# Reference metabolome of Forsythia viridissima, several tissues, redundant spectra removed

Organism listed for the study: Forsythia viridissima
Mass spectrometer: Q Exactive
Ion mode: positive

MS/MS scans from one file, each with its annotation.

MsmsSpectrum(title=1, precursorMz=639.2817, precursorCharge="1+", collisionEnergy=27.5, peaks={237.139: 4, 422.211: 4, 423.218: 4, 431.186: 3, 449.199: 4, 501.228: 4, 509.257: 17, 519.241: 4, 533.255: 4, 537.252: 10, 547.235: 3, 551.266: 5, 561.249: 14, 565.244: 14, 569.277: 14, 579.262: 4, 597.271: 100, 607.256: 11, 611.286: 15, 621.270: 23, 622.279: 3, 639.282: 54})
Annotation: The ion is C36H39N4O7+. Likely class: Tetrapyrroles and derivatives. (p = 0.94).
Assigned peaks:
  639.282 precursor
  621.270 C36H37N4O6+ (H2O lost)
  611.286 C35H39N4O6+ (CO lost)
  607.256 C35H35N4O6+ (CH4O lost)
  597.271 C34H37N4O6+ (C2H2O lost)
  579.262 C34H35N4O5+ (C2H4O2 lost)
  569.277 C33H37N4O5+ (C3H2O2 lost)
  565.244 C33H33N4O5+ (C3H6O2 lost)
  561.249 C34H33N4O4+ (C2H6O3 lost)
  551.266 C33H35N4O4+ (C3H4O3 lost)
  537.252 C32H33N4O4+
  519.241 C32H31N4O3+

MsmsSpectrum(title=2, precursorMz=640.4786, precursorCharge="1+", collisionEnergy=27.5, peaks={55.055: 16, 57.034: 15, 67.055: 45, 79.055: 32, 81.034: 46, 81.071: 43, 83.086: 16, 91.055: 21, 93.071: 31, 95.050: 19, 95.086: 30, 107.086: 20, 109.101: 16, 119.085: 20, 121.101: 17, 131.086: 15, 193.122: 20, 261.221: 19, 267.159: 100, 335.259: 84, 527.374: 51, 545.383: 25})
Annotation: Likely formula C36H62O8 ([M+NH4]+, ion C36H66NO8+). (p = 0.93).
Assigned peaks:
  527.374 C33H51O5+
  335.259 C21H35O3+
  267.159 C15H23O4+
  261.221 C18H29O+
  193.122 C12H17O2+
  131.086 C10H11+
  121.101 C9H13+
  119.085 C9H11+
  109.101 C8H13+
  107.086 C8H11+
  95.086 C7H11+
  95.050 C6H7O+
  93.071 C7H9+
  91.055 C7H7+
  83.086 C6H11+
  81.071 C6H9+
  81.034 C5H5O+
  79.055 C6H7+
  67.055 C5H7+
  57.034 C3H5O+
  55.055 C4H7+

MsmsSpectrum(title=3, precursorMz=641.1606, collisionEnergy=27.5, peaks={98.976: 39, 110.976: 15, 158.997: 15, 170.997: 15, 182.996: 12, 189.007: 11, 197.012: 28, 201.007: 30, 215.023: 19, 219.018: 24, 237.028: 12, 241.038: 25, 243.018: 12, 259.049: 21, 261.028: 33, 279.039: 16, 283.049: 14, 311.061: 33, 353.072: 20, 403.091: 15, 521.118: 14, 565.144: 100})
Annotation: Not annotated.

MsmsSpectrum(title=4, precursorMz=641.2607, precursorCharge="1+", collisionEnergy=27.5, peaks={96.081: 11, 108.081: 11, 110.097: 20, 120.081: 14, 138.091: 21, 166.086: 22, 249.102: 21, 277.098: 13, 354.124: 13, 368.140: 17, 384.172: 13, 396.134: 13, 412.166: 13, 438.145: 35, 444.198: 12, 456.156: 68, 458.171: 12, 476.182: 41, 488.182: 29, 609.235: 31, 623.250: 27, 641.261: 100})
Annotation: Neutral formula C35H36N4O8 ([M+H]+); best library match Cj-PrB, SMILES C(CC(=O)O)C1=C(C)C(C=C2NC(=O)C(C=C)=C2C)=NC1=C1c2[nH]c(Cc3[nH]c(C=O)c(C)c3CCO)c(C)c2C(=O)C1C(=O)OC.
Assigned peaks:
  641.261 precursor
  623.250 C35H35N4O7+ (H2O lost)
  609.235 C34H33N4O7+ (CH4O lost)
  488.182 C27H26N3O6+
  476.182 C26H26N3O6+
  458.171 C26H24N3O5+
  456.156 C26H22N3O5+
  444.198 C31H26NO2+
  438.145 C26H20N3O4+
  412.166 C25H22N3O3+
  396.134 C24H18N3O3+
  384.172 C24H22N3O2+
  368.140 C23H18N3O2+
  277.098 C17H13N2O2+
  249.102 C16H13N2O+
  166.086 C9H12NO2+ (piece *Cc1[nH]c(C=O)c(C)c1CCO)
  138.091 C8H12NO+
  120.081 C8H10N+
  110.097 C7H12N+
  96.081 C6H10N+

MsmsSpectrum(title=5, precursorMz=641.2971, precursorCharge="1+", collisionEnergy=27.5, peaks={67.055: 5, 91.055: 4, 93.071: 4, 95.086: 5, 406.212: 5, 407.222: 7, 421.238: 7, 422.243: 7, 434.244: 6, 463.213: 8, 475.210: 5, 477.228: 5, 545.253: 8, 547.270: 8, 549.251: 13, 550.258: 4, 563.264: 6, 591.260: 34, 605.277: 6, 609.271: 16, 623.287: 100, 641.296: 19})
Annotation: Likely formula C36H40N4O7 ([M+H]+, ion C36H41N4O7+). (p = 0.97).
Assigned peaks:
  641.296 precursor
  623.287 C36H39N4O6+ (H2O lost)
  609.271 C35H37N4O6+ (CH4O lost)
  605.277 C36H37N4O5+ (2 H2O lost)
  591.260 C35H35N4O5+ (CH6O2 lost)
  549.251 C33H33N4O4+ (C3H8O3 lost)
  434.244 C26H32N3O3+
  421.238 C27H33O4+
  407.222 C26H31O4+
  406.212 C24H28N3O3+
  95.086 C7H11+
  93.071 C7H9+
  91.055 C7H7+
  67.055 C5H7+

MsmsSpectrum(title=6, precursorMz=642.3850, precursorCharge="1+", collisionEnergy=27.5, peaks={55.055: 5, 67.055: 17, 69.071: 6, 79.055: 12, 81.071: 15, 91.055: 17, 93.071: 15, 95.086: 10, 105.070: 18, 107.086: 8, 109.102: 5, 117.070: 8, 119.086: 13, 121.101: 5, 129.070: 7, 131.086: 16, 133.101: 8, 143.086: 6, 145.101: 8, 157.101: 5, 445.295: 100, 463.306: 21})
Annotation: Likely formula C33H52O11 ([M+NH4]+, ion C33H56NO11+). (p = 0.93).
Assigned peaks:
  463.306 C27H43O6+
  445.295 C27H41O5+
  157.101 C12H13+
  145.101 C11H13+
  143.086 C11H11+
  133.101 C10H13+
  131.086 C10H11+
  129.070 C10H9+
  121.101 C9H13+
  119.086 C9H11+
  117.070 C9H9+
  109.102 C8H13+
  107.086 C8H11+
  105.070 C8H9+
  95.086 C7H11+
  93.071 C7H9+
  91.055 C7H7+
  81.071 C6H9+
  79.055 C6H7+
  69.071 C5H9+
  67.055 C5H7+
  55.055 C4H7+

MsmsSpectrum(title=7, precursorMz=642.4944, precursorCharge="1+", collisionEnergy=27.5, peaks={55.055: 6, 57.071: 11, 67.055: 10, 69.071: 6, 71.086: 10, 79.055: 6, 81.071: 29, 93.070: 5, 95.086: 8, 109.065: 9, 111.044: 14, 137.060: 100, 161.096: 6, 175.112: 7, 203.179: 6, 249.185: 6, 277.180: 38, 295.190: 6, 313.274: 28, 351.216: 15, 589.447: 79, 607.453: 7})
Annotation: Likely formula C36H64O8 ([M+NH4]+, ion C36H68NO8+). (p = 0.91).
Assigned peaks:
  589.447 C36H61O6+ (2 H2O + NH3 lost)
  351.216 C20H31O5+
  313.274 C19H37O3+
  277.180 C17H25O3+
  249.185 C16H25O2+
  203.179 C15H23+
  175.112 C12H15O+
  161.096 C11H13O+
  137.060 C8H9O2+
  111.044 C6H7O2+
  109.065 C7H9O+
  95.086 C7H11+
  93.070 C7H9+
  81.071 C6H9+
  79.055 C6H7+
  71.086 C5H11+
  69.071 C5H9+
  67.055 C5H7+
  57.071 C4H9+
  55.055 C4H7+

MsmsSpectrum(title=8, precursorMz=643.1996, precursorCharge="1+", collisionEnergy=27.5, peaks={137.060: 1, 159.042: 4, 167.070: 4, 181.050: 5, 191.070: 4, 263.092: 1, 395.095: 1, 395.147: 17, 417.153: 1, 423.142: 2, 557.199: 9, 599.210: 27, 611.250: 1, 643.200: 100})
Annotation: Likely formula C30H36O14 ([M+Na]+, ion C30H36NaO14+). (p = 0.94).
Chance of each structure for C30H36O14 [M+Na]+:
  COc1ccc(CC2COC(=O)C2Cc2ccc(OC3OC(COC(=O)CC(=O)O)C(O)C(O)C3O)c(OC)c2)cc1OC (in silico): 7%
  COc1ccc(CC2C(=O)OCC2Cc2ccc(OC3OC(COC(=O)CC(=O)O)C(O)C(O)C3O)c(OC)c2)cc1OC (in silico): 4%
  none of these: 89%
Assigned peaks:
  643.200 precursor
  599.210 C29H36NaO12+ (CO2 lost)
  423.142 C22H24NaO7+
  395.147 C21H24NaO6+
  263.092 C14H15O5+
  191.070 C11H11O3+
  181.050 C9H9O4+
  167.070 C9H11O3+
  159.042 C8H8NaO2+
  137.060 C8H9O2+

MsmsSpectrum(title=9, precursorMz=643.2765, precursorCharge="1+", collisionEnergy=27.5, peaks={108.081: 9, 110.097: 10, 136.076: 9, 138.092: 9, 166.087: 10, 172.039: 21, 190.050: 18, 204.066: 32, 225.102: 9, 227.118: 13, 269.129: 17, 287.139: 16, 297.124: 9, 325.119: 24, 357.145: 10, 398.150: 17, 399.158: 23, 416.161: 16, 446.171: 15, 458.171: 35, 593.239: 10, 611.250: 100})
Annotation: C35H38N4O8, seen as [M+H]+. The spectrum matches Ep-PxB-6, C(=O)c1[nH]c(Cc2[nH]c3c(c2C)C(=O)C(C(=O)OC)C3c2[nH]c(C=C3NC(=O)C(C=C)=C3C)c(C)c2CCC(=O)O)c(CCO)c1C (MSI level 2).
Assigned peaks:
  611.250 C34H35N4O7+ (CH4O lost)
  593.239 C34H33N4O6+ (CH6O2 lost)
  458.171 C26H24N3O5+
  446.171 C25H24N3O5+
  416.161 C24H22N3O4+
  399.158 C24H21N3O3+•
  398.150 C24H20N3O3+
  357.145 C19H21N2O5+
  325.119 C18H17N2O4+
  297.124 C17H17N2O3+
  287.139 C16H19N2O3+ (piece *c1[nH]c(C=C2NC(=O)C(C=C)=C2C)c(C)c1CCC(=O)O)
  269.129 C16H17N2O2+
  227.118 C14H15N2O+
  204.066 C11H10NO3+
  190.050 C10H8NO3+
  172.039 C10H6NO2+
  166.087 C9H12NO2+ (piece *Cc1[nH]c(C=O)c(C)c1CCO)
  138.092 C8H12NO+
  136.076 C8H10NO+ (piece *C=C1NC(=O)C(C=C)=C1C)

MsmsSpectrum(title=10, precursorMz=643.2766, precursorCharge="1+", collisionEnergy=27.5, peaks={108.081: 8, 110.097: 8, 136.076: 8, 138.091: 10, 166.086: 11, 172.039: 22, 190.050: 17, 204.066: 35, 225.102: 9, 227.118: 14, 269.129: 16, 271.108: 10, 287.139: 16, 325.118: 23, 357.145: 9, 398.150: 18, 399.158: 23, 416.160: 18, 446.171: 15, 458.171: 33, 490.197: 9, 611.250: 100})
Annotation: Level 2: Ep-PxB-6 | C35H38N4O8 | [M+H]+ | C=CC1=C(C)C(=Cc2[nH]c(C3c4[nH]c(Cc5[nH]c(C=O)c(C)c5CCO)c(C)c4C(=O)C3C(=O)OC)c(CCC(=O)O)c2C)NC1=O.
Assigned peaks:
  611.250 C34H35N4O7+ (CH4O lost)
  490.197 C27H28N3O6+
  458.171 C26H24N3O5+
  446.171 C25H24N3O5+
  416.160 C24H22N3O4+
  399.158 C24H21N3O3+•
  398.150 C24H20N3O3+
  357.145 C19H21N2O5+
  325.118 C18H17N2O4+
  287.139 C16H19N2O3+ (piece *c1[nH]c(C=C2NC(=O)C(C=C)=C2C)c(C)c1CCC(=O)O)
  271.108 C15H15N2O3+
  269.129 C16H17N2O2+
  227.118 C14H15N2O+
  204.066 C11H10NO3+
  190.050 C10H8NO3+
  172.039 C10H6NO2+
  166.086 C9H12NO2+ (piece *Cc1[nH]c(C=O)c(C)c1CCO)
  138.091 C8H12NO+
  136.076 C8H10NO+ (piece *C=C1NC(=O)C(C=C)=C1C)

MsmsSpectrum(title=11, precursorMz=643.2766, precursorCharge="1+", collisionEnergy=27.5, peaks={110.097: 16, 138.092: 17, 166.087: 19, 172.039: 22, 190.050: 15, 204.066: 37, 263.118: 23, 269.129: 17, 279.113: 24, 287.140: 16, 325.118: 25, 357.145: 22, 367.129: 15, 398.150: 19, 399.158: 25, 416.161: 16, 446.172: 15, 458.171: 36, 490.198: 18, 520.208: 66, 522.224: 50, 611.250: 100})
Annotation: Likely formula C35H38N4O8 ([M+H]+, ion C35H39N4O8+). (p = 0.96).
Assigned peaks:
  611.250 C34H35N4O7+ (CH4O lost)
  522.224 C28H32N3O7+
  520.208 C28H30N3O7+
  490.198 C27H28N3O6+
  458.171 C26H24N3O5+
  446.172 C25H24N3O5+
  416.161 C24H22N3O4+
  399.158 C24H21N3O3+•
  398.150 C24H20N3O3+
  367.129 C20H19N2O5+
  357.145 C19H21N2O5+
  325.118 C18H17N2O4+
  287.140 C16H19N2O3+
  279.113 C17H15N2O2+
  269.129 C16H17N2O2+
  263.118 C17H15N2O+
  204.066 C11H10NO3+
  190.050 C10H8NO3+
  172.039 C10H6NO2+
  166.087 C9H12NO2+
  138.092 C8H12NO+
  110.097 C7H12N+

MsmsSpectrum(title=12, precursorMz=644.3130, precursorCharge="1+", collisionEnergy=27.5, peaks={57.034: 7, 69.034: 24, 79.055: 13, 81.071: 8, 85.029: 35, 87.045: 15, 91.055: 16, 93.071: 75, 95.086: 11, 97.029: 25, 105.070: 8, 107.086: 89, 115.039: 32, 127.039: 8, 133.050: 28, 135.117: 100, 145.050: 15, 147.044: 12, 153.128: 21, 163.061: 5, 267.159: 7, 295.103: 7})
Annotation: Likely formula C27H46O16 ([M+NH4]+, ion C27H50NO16+). (p = 0.99).
Assigned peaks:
  295.103 C11H19O9+
  267.159 C15H23O4+
  163.061 C6H11O5+
  153.128 C10H17O+
  147.044 C9H7O2+
  145.050 C6H9O4+
  135.117 C10H15+
  133.050 C5H9O4+
  127.039 C6H7O3+
  115.039 C5H7O3+
  107.086 C8H11+
  105.070 C8H9+
  97.029 C5H5O2+
  95.086 C7H11+
  93.071 C7H9+
  91.055 C7H7+
  87.045 C4H7O2+
  85.029 C4H5O2+
  81.071 C6H9+
  79.055 C6H7+
  69.034 C4H5O+
  57.034 C3H5O+
